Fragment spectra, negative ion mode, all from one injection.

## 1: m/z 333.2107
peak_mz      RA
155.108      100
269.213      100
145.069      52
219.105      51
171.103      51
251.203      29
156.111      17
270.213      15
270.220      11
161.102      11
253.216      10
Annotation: Ion formula probably C17H33O4S-. It comes off at 5.4 min.
Annotated peaks: 269.213 = C16H29O3-; 219.105 = C10H19O3S-; 171.103 = C9H15O3-; 155.108 = C9H15O2-; 145.069 = C7H13OS-

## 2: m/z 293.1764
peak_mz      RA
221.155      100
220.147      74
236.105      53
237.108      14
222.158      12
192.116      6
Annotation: The ion is C17H25O4-. It comes off at 5.5 min.
Annotated peaks: 236.105 = C13H16O4-•; 221.155 = C14H21O2-; 220.147 = C14H20O2-•

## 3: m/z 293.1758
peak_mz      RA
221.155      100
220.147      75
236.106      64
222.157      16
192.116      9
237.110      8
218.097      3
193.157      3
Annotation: The ion is C17H25O4-. It comes off at 5.5 min.
Annotated peaks: 236.106 = C13H16O4-•; 221.155 = C14H21O2-; 220.147 = C14H20O2-•

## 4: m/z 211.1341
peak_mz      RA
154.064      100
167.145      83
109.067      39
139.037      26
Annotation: Likely formula C12H20O3 ([M-H]-, ion C12H19O3-). It comes off at 6.8 min.
Structure candidates for C12H20O3 [M-H]-, most likely first: 0.06 2-tert-butyl-5,5-dimethyl-4-oxohex-2-enoic acid, CC(C)(C)C(=O)C=C(C(=O)O)C(C)(C)C; 0.06 3,3-bis(2-methylpropyl)oxolane-2,5-dione, CC(C)CC1(CC(C)C)CC(=O)OC1=O; 0.06 3,5-ditert-butyl-5-hydroxyfuran-2-one, CC(C)(C)C1=CC(O)(C(C)(C)C)OC1=O; 0.03 3,4-ditert-butyloxolane-2,5-dione, CC(C)(C)C1C(=O)OC(=O)C1C(C)(C)C; 0.79 other
Annotated peaks: 167.145 = C11H19O-; 154.064 = C8H10O3-•; 109.067 = C7H9O-

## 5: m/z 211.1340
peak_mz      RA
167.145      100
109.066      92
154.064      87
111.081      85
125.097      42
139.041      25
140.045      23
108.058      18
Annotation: Likely formula C12H20O3 ([M-H]-, ion C12H19O3-). It comes off at 6.8 min.
Structure candidates for C12H20O3 [M-H]-, most likely first: 0.06 2-tert-butyl-5,5-dimethyl-4-oxohex-2-enoic acid, CC(C)(C)C(=O)C=C(C(=O)O)C(C)(C)C; 0.06 3,3-bis(2-methylpropyl)oxolane-2,5-dione, CC(C)CC1(CC(C)C)CC(=O)OC1=O; 0.06 3,5-ditert-butyl-5-hydroxyfuran-2-one, CC(C)(C)C1=CC(O)(C(C)(C)C)OC1=O; 0.03 3,4-ditert-butyloxolane-2,5-dione, CC(C)(C)C1C(=O)OC(=O)C1C(C)(C)C; 0.79 other
Annotated peaks: 167.145 = C11H19O-; 154.064 = C8H10O3-•; 139.041 = C7H7O3-; 125.097 = C8H13O-; 111.081 = C7H11O-; 109.066 = C7H9O-; 108.058 = C7H8O-•

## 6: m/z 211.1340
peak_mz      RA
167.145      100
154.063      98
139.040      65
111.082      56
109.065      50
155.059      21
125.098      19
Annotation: Likely formula C12H20O3 ([M-H]-, ion C12H19O3-). It comes off at 6.8 min.
Structure candidates for C12H20O3 [M-H]-, most likely first: 0.06 2-tert-butyl-5,5-dimethyl-4-oxohex-2-enoic acid, CC(C)(C)C(=O)C=C(C(=O)O)C(C)(C)C; 0.06 3,3-bis(2-methylpropyl)oxolane-2,5-dione, CC(C)CC1(CC(C)C)CC(=O)OC1=O; 0.06 3,5-ditert-butyl-5-hydroxyfuran-2-one, CC(C)(C)C1=CC(O)(C(C)(C)C)OC1=O; 0.03 3,4-ditert-butyloxolane-2,5-dione, CC(C)(C)C1C(=O)OC(=O)C1C(C)(C)C; 0.79 other
Annotated peaks: 167.145 = C11H19O-; 154.063 = C8H10O3-•; 139.040 = C7H7O3-; 111.082 = C7H11O-; 109.065 = C7H9O-

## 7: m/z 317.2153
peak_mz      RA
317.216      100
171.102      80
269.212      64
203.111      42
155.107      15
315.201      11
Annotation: Likely formula C17H34O3S ([M-H]-, ion C17H33O3S-). Likely class: Fatty Acyls. It comes off at 6.8 min.
Structure candidates for C17H34O3S [M-H]-, most likely first: 0.15 CCCCCCC(O)C(CCCCCCCC(=O)O)SC (in silico); 0.85 other
Annotated peaks: 317.216 = C17H33O3S- (precursor); 269.212 = C16H29O3-; 203.111 = C10H19O2S-; 171.102 = C9H15O3-

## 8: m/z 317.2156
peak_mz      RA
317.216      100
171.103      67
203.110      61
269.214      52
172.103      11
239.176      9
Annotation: Likely formula C17H34O3S ([M-H]-, ion C17H33O3S-). It comes off at 6.9 min.
Structure candidates for C17H34O3S [M-H]-, most likely first: 0.15 CCCCCCC(O)C(CCCCCCCC(=O)O)SC (in silico); 0.85 other
Annotated peaks: 317.216 = C17H33O3S- (precursor); 203.110 = C10H19O2S-; 171.103 = C9H15O3-

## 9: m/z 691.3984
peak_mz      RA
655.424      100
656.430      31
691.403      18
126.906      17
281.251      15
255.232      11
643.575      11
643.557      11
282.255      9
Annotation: Likely formula C39H60O8 ([M+Cl]-, ion C39H60ClO8-). This ion alone may not settle the call. It comes off at 9.2 min.
Annotated peaks: 691.403 = C39H60ClO8- (precursor); 655.424 = C39H59O8-; 255.232 = C16H31O2-

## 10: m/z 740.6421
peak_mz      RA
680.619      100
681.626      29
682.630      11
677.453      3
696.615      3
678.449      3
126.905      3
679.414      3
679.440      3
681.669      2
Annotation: [M+CH3COO]- of Cer 42:1;O4, C42H83NO5. It comes off at 11.0 min.
Annotated peaks: 680.619 = C42H82NO5-

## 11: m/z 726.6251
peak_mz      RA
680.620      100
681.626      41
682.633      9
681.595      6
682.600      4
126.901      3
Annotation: The ion is C43H84NO7-. It comes off at 11.0 min.
Annotated peaks: 682.600 = C41H80NO6-; 680.620 = C42H82NO5-

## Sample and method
Sample origin: Asparagopsis taxiformis
Instrument: Bruker timsTOF
Preparation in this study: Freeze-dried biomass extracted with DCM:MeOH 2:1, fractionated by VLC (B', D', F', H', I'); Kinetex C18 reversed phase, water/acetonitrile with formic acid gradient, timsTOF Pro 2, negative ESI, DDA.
Sampling year: 2021
Time: Fall
Material: gametophyte thalli
This injection: temp: 27; sample source: sample
Project: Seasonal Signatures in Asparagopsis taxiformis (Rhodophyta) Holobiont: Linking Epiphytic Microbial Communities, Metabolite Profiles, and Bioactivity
